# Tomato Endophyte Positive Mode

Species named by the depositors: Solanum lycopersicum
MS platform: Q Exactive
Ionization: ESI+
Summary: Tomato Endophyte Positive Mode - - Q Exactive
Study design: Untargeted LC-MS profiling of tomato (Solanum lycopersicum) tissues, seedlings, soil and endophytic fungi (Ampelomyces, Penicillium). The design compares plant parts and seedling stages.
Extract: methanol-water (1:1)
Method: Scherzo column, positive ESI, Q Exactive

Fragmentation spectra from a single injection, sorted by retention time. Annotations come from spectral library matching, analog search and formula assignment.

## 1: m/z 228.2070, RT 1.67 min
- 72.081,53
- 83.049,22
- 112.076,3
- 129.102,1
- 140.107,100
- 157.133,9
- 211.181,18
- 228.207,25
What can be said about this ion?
Likely formula C12H25N3O ([M+H]+, ion C12H26N3O+). Confidence 0.99.
Possible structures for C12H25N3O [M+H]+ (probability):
  0.09 CC=C(C)C(=O)NCCCNCCCCN (in silico)
  0.03 NCCCCNCCCNC(=O)C1CCC1 (in silico)
  0.88 something else
Assigned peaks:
  m/z 72.081 C4H10N+
  m/z 83.049 C5H7O+
  m/z 140.107 C8H14NO+
  m/z 157.133 C8H17N2O+
  m/z 211.181 C12H23N2O+
  m/z 228.207 C12H26N3O+ (precursor)

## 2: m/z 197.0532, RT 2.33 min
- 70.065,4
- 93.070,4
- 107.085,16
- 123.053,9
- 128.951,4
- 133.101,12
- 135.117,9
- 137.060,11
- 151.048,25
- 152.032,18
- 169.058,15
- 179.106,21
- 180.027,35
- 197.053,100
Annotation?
Likely formula C6H10N2O4 ([M+Na]+, ion C6H10N2NaO4+). Likely class: Carboxylic acids and derivatives. Confidence 0.99.
Possible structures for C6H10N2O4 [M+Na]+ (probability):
  0.15 5-amino-2-formamido-5-oxopentanoic acid, NC(=O)CCC(NC=O)C(=O)O (in silico)
  0.06 4,4-diformamidobutanoic acid, O=CNC(CCC(=O)O)NC=O
  0.79 something else
Assigned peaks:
  m/z 70.065 C4H8N+
  m/z 123.053 C4H8N2NaO+
  m/z 151.048 C5H8N2NaO2+
  m/z 152.032 C5H7NNaO3+
  m/z 169.058 C5H10N2NaO3+
  m/z 180.027 C6H7NNaO4+
  m/z 197.053 C6H10N2NaO4+ (precursor)

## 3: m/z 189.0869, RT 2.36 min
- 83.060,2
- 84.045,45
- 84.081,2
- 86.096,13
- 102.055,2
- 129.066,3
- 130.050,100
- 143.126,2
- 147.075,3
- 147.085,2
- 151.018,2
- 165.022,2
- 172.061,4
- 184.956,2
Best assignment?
Neutral formula C7H12N2O4 ([M+H]+); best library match Aceglutamide, SMILES CC(=O)NC(CCC(N)=O)C(=O)O.
Assigned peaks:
  m/z 83.060 C4H7N2+
  m/z 84.045 C4H6NO+
  m/z 102.055 C4H8NO2+
  m/z 129.066 C5H9N2O2+
  m/z 130.050 C5H8NO3+
  m/z 172.061 C7H10NO4+

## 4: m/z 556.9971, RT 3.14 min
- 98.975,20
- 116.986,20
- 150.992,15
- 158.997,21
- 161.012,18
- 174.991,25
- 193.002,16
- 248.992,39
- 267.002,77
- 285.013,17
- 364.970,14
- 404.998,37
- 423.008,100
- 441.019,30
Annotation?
Not annotated.

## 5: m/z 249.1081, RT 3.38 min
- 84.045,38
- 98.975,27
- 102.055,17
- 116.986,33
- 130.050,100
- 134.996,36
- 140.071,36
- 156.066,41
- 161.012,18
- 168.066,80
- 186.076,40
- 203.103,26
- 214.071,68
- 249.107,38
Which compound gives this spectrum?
Likely formula C9H16N2O6 ([M+H]+, ion C9H17N2O6+). Confidence 0.99.
Possible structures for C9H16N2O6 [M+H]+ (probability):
  0.12 CC(O)C(NC(CCC(N)=O)C(=O)O)C(=O)O (in silico)
  0.04 gamma-glutamylthreonine, CC(O)C(NC(=O)CCC(N)C(=O)O)C(=O)O
  0.04 NC(=O)CCC(NC(CCO)C(=O)O)C(=O)O (in silico)
  0.80 something else
Assigned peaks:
  m/z 84.045 C4H6NO+
  m/z 102.055 C4H8NO2+
  m/z 130.050 C5H8NO3+
  m/z 140.071 C7H10NO2+
  m/z 156.066 C7H10NO3+
  m/z 168.066 C8H10NO3+
  m/z 186.076 C8H12NO4+
  m/z 203.103 C8H15N2O4+
  m/z 214.071 C9H12NO5+
  m/z 249.107 C9H17N2O6+ (precursor)
